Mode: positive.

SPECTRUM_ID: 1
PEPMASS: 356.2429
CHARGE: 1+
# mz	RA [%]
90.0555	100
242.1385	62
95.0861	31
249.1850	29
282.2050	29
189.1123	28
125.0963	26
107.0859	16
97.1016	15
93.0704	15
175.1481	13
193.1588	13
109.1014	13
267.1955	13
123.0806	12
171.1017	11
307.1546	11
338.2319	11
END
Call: Ion C19H34NO5+, likely [M+H]+ of C19H33NO5; structure open. Class: Carboxylic acids and derivatives. It comes off at 9.3 min.
Peak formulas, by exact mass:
90.0555 C3H8NO2+
93.0704 C7H9+
95.0861 C7H11+
97.1016 C7H13+
107.0859 C8H11+
109.1014 C8H13+
123.0806 C8H11O+
125.0963 C8H13O+
171.1017 C9H15O3+ (C10H19NO2 lost)
175.1481 C13H19+ (C6H15NO5 lost)
189.1123 C9H17O4+ (C10H17NO lost)
193.1588 C13H21O+ (C6H13NO4 lost)
242.1385 C12H20NO4+ (C7H14O lost)
249.1850 C16H25O2+ (C3H9NO3 lost)
267.1955 C16H27O3+ (C3H7NO2 lost)

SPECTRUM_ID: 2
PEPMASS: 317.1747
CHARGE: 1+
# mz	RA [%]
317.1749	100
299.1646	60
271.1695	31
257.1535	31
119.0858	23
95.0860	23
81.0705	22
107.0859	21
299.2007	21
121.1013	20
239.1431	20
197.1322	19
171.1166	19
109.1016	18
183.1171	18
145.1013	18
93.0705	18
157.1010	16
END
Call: Ion formula C19H25O4+; adduct and structure open. It comes off at 9.4 min.
Peak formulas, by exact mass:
81.0705 C6H9+
93.0705 C7H9+
95.0860 C7H11+
107.0859 C8H11+
109.1016 C8H13+
119.0858 C9H11+ (C10H14O4 lost)
121.1013 C9H13+ (C10H12O4 lost)
145.1013 C11H13+ (C8H12O4 lost)
157.1010 C12H13+ (C7H12O4 lost)
171.1166 C13H15+ (C6H10O4 lost)
183.1171 C14H15+ (C5H10O4 lost)
197.1322 C15H17+ (C4H8O4 lost)
239.1431 C17H19O+ (C2H6O3 lost)
257.1535 C17H21O2+ (C2H4O2 lost)
271.1695 C18H23O2+ (CH2O2 lost)
299.1646 C19H23O3+ (H2O lost)
317.1749 C19H25O4+ (precursor)

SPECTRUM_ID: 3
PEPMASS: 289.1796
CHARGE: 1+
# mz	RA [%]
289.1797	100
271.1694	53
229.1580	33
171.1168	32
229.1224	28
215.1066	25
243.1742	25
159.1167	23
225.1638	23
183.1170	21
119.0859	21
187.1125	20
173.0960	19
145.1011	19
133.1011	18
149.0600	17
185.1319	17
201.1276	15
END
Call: Ion formula C18H25O3+; adduct and structure open. It comes off at 9.4 min.
Peak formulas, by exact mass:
119.0859 C9H11+ (C9H14O3 lost)
133.1011 C10H13+ (C8H12O3 lost)
145.1011 C11H13+ (C7H12O3 lost)
149.0600 C9H9O2+ (C9H16O lost)
159.1167 C12H15+ (C6H10O3 lost)
171.1168 C13H15+ (C5H10O3 lost)
173.0960 C12H13O+ (C6H12O2 lost)
183.1170 C14H15+ (C4H10O3 lost)
185.1319 C14H17+ (C4H8O3 lost)
187.1125 C13H15O+ (C5H10O2 lost)
201.1276 C14H17O+ (C4H8O2 lost)
215.1066 C14H15O2+ (C4H10O lost)
225.1638 C17H21+ (CH2O2 + H2O lost)
229.1224 C15H17O2+ (C3H8O lost)
243.1742 C17H23O+ (CH2O2 lost)
271.1694 C18H23O2+ (H2O lost)
289.1797 C18H25O3+ (precursor)

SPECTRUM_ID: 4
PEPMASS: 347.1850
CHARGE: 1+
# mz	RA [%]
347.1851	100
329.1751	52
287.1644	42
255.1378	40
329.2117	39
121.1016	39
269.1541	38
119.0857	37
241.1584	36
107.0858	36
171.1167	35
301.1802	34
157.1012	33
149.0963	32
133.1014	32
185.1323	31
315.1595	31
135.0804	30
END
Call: Ion formula C20H27O5+; adduct and structure open. It comes off at 9.5 min.
Peak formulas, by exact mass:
107.0858 C8H11+
119.0857 C9H11+
121.1016 C9H13+
133.1014 C10H13+
135.0804 C9H11O+
149.0963 C10H13O+ (C10H14O4 lost)
157.1012 C12H13+ (C8H14O5 lost)
171.1167 C13H15+ (C7H12O5 lost)
185.1323 C14H17+ (C6H10O5 lost)
241.1584 C17H21O+ (C3H6O4 lost)
255.1378 C17H19O2+ (C3H8O3 lost)
269.1541 C18H21O2+ (C2H6O3 lost)
287.1644 C18H23O3+ (C2H4O2 lost)
301.1802 C19H25O3+ (CH2O2 lost)
315.1595 C19H23O4+ (CH4O lost)
329.1751 C20H25O4+ (H2O lost)
347.1851 C20H27O5+ (precursor)

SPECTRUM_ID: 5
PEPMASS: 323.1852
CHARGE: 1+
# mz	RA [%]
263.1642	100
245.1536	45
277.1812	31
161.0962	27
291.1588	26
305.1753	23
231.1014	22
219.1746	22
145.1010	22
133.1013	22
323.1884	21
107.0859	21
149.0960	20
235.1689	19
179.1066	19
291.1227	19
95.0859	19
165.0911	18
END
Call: Ion formula C18H27O5+; adduct and structure open. It comes off at 9.5 min.
Peak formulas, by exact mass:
95.0859 C7H11+
107.0859 C8H11+
133.1013 C10H13+ (C8H14O5 lost)
145.1010 C11H13+ (C7H14O5 lost)
149.0960 C10H13O+ (C8H14O4 lost)
161.0962 C11H13O+ (C7H14O4 lost)
165.0911 C10H13O2+ (C8H14O3 lost)
179.1066 C11H15O2+ (C7H12O3 lost)
219.1746 C15H23O+ (C3H4O4 lost)
235.1689 C15H23O2+ (C3H4O3 lost)
245.1536 C16H21O2+ (C2H6O3 lost)
263.1642 C16H23O3+ (C2H4O2 lost)
277.1812 C17H25O3+ (CH2O2 lost)
291.1588 C17H23O4+ (CH4O lost)
305.1753 C18H25O4+ (H2O lost)
323.1884 C18H27O5+ (precursor)

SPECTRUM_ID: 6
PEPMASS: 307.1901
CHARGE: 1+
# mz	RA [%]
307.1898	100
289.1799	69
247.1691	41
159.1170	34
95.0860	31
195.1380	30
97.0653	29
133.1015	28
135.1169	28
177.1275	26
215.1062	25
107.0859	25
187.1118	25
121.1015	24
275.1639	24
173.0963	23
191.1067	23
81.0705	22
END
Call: Ion formula C18H27O4+; adduct and structure open. It comes off at 9.7 min.
Peak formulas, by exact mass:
81.0705 C6H9+
95.0860 C7H11+
97.0653 C6H9O+
107.0859 C8H11+
121.1015 C9H13+ (C9H14O4 lost)
133.1015 C10H13+ (C8H14O4 lost)
135.1169 C10H15+ (C8H12O4 lost)
159.1170 C12H15+ (C6H12O4 lost)
173.0963 C12H13O+ (C6H14O3 lost)
177.1275 C12H17O+ (C6H10O3 lost)
187.1118 C13H15O+ (C5H12O3 lost)
191.1067 C12H15O2+ (C6H12O2 lost)
195.1380 C12H19O2+ (C6H8O2 lost)
247.1691 C16H23O2+ (C2H4O2 lost)
275.1639 C17H23O3+ (CH4O lost)
289.1799 C18H25O3+ (H2O lost)
307.1898 C18H27O4+ (precursor)

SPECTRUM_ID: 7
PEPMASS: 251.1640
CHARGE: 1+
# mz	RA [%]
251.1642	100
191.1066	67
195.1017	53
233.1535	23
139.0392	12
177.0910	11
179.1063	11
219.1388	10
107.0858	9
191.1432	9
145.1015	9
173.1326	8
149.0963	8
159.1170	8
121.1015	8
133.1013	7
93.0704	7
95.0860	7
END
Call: Level 3: related to the [M+H]+ ion of alpha-Cyperone, C=C(C)C1C=C2C(C)C(=O)CCC2(C)CC1, with +O2 (+31.9898 Da). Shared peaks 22, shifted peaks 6. That gives C15H22O3 ([M+H]+). The link is tentative. It comes off at 9.8 min.
Peak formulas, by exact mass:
93.0704 C7H9+ (C8H14O3 lost)
95.0860 C7H11+ (C8H12O3 lost)
107.0858 C8H11+ (C7H12O3 lost)
121.1015 C9H13+ (C6H10O3 lost)
133.1013 C10H13+ (C5H10O3 lost)
145.1015 C11H13+ (C4H10O3 lost)
149.0963 C10H13O+ (C5H10O2 lost)
159.1170 C12H15+ (C3H8O3 lost)
173.1326 C13H17+ (C2H6O3 lost)
177.0910 C11H13O2+ (C4H10O lost)
179.1063 C11H15O2+ (C4H8O lost)
191.1066 C12H15O2+ (C3H8O lost)
191.1432 C13H19O+ (C2H4O2 lost)
195.1017 C11H15O3+ (C4H8 lost)
233.1535 C15H21O2+ (H2O lost)
251.1642 C15H23O3+ (precursor)

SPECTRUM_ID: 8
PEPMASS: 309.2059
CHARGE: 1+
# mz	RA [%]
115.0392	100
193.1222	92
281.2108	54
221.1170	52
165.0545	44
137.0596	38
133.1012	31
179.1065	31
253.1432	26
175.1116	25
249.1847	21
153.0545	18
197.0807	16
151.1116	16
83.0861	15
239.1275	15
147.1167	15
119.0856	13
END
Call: Ion formula C18H29O4+; adduct and structure open. It comes off at 9.8 min.
Peak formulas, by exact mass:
83.0861 C6H11+
115.0392 C5H7O3+ (C13H22O lost)
119.0856 C9H11+ (C9H18O4 lost)
133.1012 C10H13+ (C8H16O4 lost)
137.0596 C8H9O2+ (C10H20O2 lost)
147.1167 C11H15+ (C7H14O4 lost)
151.1116 C10H15O+ (C8H14O3 lost)
153.0545 C8H9O3+ (C10H20O lost)
165.0545 C9H9O3+ (C9H20O lost)
175.1116 C12H15O+ (C6H14O3 lost)
179.1065 C11H15O2+ (C7H14O2 lost)
193.1222 C12H17O2+ (C6H12O2 lost)
197.0807 C10H13O4+ (C8H16 lost)
221.1170 C13H17O3+ (C5H12O lost)
239.1275 C13H19O4+ (C5H10 lost)
249.1847 C16H25O2+ (C2H4O2 lost)
253.1432 C14H21O4+ (C4H8 lost)

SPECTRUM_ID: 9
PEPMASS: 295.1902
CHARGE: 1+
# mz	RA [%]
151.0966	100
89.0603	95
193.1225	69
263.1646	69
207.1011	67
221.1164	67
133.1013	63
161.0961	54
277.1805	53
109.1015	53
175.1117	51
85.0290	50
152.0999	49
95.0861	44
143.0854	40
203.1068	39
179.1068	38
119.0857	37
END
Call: Ion formula C17H27O4+; adduct and structure open. It comes off at 10.0 min.
Peak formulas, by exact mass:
85.0290 C4H5O2+
95.0861 C7H11+
109.1015 C8H13+ (C9H14O4 lost)
119.0857 C9H11+ (C8H16O4 lost)
133.1013 C10H13+ (C7H14O4 lost)
143.0854 C11H11+ (C6H16O4 lost)
151.0966 C6H15O4+ (C11H12 lost)
161.0961 C11H13O+ (C6H14O3 lost)
175.1117 C12H15O+ (C5H12O3 lost)
179.1068 C11H15O2+ (C6H12O2 lost)
193.1225 C12H17O2+ (C5H10O2 lost)
263.1646 C16H23O3+ (CH4O lost)
277.1805 C17H25O3+ (H2O lost)

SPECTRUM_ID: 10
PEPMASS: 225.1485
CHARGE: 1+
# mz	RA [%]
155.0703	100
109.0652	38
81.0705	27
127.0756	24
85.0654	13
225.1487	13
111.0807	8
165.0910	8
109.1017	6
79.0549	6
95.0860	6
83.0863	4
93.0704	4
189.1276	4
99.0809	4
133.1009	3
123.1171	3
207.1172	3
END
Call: Ion formula C13H21O3+; adduct and structure open. It comes off at 10.0 min.
Peak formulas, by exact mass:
79.0549 C6H7+ (C7H14O3 lost)
81.0705 C6H9+ (C7H12O3 lost)
83.0863 C6H11+ (C7H10O3 lost)
85.0654 C5H9O+ (C8H12O2 lost)
95.0860 C7H11+ (C6H10O3 lost)
109.0652 C7H9O+ (C6H12O2 lost)
109.1017 C8H13+ (C5H8O3 lost)
111.0807 C7H11O+ (C6H10O2 lost)
127.0756 C7H11O2+ (C6H10O lost)
155.0703 C8H11O3+ (C5H10 lost)
165.0910 C10H13O2+ (C3H8O lost)
225.1487 C13H21O3+ (precursor)

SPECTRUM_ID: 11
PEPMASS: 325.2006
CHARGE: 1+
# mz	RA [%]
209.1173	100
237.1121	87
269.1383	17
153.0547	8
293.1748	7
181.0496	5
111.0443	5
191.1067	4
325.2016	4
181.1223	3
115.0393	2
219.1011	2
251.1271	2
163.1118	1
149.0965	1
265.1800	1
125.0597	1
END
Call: Best ion formula, uncertain: C18H29O5+. It comes off at 10.1 min.
Peak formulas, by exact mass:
111.0443 C6H7O2+
153.0547 C8H9O3+ (C10H20O2 lost)
181.0496 C9H9O4+ (C9H20O lost)
191.1067 C12H15O2+ (C6H14O3 lost)
209.1173 C12H17O3+ (C6H12O2 lost)
237.1121 C13H17O4+ (C5H12O lost)
269.1383 C14H21O5+ (C4H8 lost)
293.1748 C17H25O4+ (CH4O lost)
325.2016 C18H29O5+ (precursor)

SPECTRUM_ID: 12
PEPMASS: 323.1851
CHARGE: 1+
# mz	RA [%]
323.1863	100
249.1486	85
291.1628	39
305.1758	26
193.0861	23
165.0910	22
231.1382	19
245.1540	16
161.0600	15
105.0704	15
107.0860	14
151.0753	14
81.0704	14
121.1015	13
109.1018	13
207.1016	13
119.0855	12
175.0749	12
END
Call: Ion formula C18H27O5+; adduct and structure open. It comes off at 10.1 min.
Peak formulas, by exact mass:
81.0704 C6H9+
105.0704 C8H9+
107.0860 C8H11+
109.1018 C8H13+
119.0855 C9H11+
121.1015 C9H13+
151.0753 C9H11O2+ (C9H16O3 lost)
161.0600 C10H9O2+ (C8H18O3 lost)
165.0910 C10H13O2+ (C8H14O3 lost)
175.0749 C11H11O2+ (C7H16O3 lost)
193.0861 C11H13O3+ (C7H14O2 lost)
207.1016 C12H15O3+ (C6H12O2 lost)
231.1382 C15H19O2+ (C3H8O3 lost)
245.1540 C16H21O2+ (C2H6O3 lost)
249.1486 C15H21O3+ (C3H6O2 lost)
305.1758 C18H25O4+ (H2O lost)
323.1863 C18H27O5+ (precursor)

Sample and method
Source given for the study: environmental samples
Acquired on: Q Exactive
Preparation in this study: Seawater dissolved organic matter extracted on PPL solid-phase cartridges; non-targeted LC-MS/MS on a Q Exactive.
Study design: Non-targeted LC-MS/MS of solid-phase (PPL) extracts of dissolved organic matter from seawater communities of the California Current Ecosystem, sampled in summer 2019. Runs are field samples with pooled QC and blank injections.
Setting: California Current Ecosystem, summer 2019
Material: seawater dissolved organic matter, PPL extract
Extract: PPL solid-phase extraction
Dataset: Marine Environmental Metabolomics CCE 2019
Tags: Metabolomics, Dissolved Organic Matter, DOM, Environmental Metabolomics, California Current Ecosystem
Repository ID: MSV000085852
